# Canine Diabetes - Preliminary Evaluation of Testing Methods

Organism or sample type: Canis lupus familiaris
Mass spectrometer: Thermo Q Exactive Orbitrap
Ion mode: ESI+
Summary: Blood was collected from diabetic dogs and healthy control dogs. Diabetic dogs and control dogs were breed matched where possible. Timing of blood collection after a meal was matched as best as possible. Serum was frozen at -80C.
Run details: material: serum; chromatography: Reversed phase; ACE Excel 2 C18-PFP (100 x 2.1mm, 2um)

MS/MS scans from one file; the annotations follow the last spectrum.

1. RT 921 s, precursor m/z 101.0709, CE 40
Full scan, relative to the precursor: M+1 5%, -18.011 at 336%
59.0606	23	C2H7N2+ (loss of C2H2O)
60.0447	100	C2H6NO+ (loss of C2H3N)
2. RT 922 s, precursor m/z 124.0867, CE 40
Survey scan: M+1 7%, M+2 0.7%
56.0497	3	C3H6N+ (loss of C3H4N2)
81.0144	1
81.0446	1	C4H5N2+ (loss of C2H5N)
83.0605	18	C4H7N2+ (loss of C2H3N)
84.0443	3
84.0559	1
90.0195	1
107.0605	4	C6H7N2+ (loss of NH3)
124.0868	100	C6H10N3+ precursor
3. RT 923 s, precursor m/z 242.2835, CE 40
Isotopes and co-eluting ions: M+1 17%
57.0702	87	C4H9+
71.0856	44	C5H11+
85.1011	16	C6H13+
92.0832	2
242.2837	100	C16H36N+ precursor
4. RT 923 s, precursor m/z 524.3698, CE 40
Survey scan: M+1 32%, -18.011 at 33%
56.0498	3
57.0701	3
60.0810	24	C3H10N+
71.0728	12
86.0966	83	C5H12N+
92.0837	6
98.9841	5	H4O4P+
104.1067	98	C5H14NO+
124.9997	42	C2H6O4P+
184.0732	100	C5H15NO4P+
185.0768	3
435.1751	3
506.3520	3
524.3707	30	C26H55NO7P+ precursor
5. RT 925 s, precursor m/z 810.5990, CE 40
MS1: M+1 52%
60.0810	13	C3H10N+
71.0730	7
86.0966	60	C5H12N+
98.9841	6	H4O4P+
104.1070	4
124.9996	43	C2H6O4P+
184.0732	100	C5H15NO4P+
185.0768	3
810.6001	3	C46H85NO8P+ precursor
6. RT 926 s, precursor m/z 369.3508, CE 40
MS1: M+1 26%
55.0546	26	C4H7+
57.0702	32	C4H9+
67.0543	30	C5H7+
81.0701	86	C6H9+
93.0700	25	C7H9+
95.0857	100	C7H11+
105.0702	63	C8H9+
107.0856	35	C8H11+
109.1011	59	C8H13+
121.1014	21	C9H13+
124.0873	52
147.1171	35	C11H15+
161.1317	60	C12H17+
369.3499	73	C27H45+ precursor
7. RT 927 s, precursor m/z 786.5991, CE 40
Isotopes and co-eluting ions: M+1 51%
60.0810	12	C3H10N+
71.0730	6
86.0964	60	C5H12N+
98.9841	5	H4O4P+
104.1068	4
124.9997	37	C2H6O4P+
184.0733	100	C5H15NO4P+
185.0765	2
786.6010	4	C44H85NO8P+ precursor
8. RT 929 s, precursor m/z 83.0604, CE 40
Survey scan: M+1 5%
56.0498	32	C3H6N+ (loss of HCN)
56.9726	13
74.0968	17
83.0605	100	C4H7N2+ precursor

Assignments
1 (101.0709): The ion is C4H9N2O+.
2 (124.0867): The ion is C6H10N3+. Class: Diazines. Confidence 1.00.
3 (242.2835): The ion is C16H36N+. Class: Organonitrogen compounds.
4 (524.3698): Fragments are those of a lysophosphatidylcholine. Mass fits LPC 18:0, C26H54NO7P, as [M+H]+.
5 (810.5990): phosphatidylcholine; PC 38:4; C46H84NO8P; [M+H]+.
6 (369.3508): The ion is C27H45+. Class: Steroids and steroid derivatives. Confidence 1.00.
Possible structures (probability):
Cholestan-3-One, CC(C)CCCC(C)C1CCC2C3CCC4CC(=O)CCC4(C)C3CCC12C as [M+H-H2O]+ (0.18)
5-beta-cholestan-3-beta,6-beta-diol, CC(C)CCCC(C)C1CCC2C3CC(O)C4CC(O)CCC4(C)C3CCC12C as [M+H-2H2O]+ (0.07)
5beta-cholestane-3alpha,7alpha-diol, CC(C)CCCC(C)C1CCC2C3C(O)CC4CC(O)CCC4(C)C3CCC12C as [M+H-2H2O]+ (0.06)
5alpha-Hydroxycholesterol, CC(C)CCCC(C)C1CCC2C3CCC4(O)CC(O)CCC4(C)C3CCC12C as [M+H-2H2O]+ (0.06)
CC(C)CCCC(C)C1CCC2C3CCC4CC(O)CC(O)C4(C)C3CCC12C as [M+H-2H2O]+ (0.05)
other (0.58)
7 (786.5991): PC 36:2, C44H84NO8P, [M+H]+; phosphatidylcholine by its class-specific fragments.
8 (83.0604): Likely formula C4H6N2 ([M+H]+, ion C4H7N2+).
Possible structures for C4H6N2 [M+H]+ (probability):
Fomepizole, Cc1cn[nH]c1 (0.25)
4-methylimidazole, Cc1cnc[nH]1 (0.06)
other (0.69)
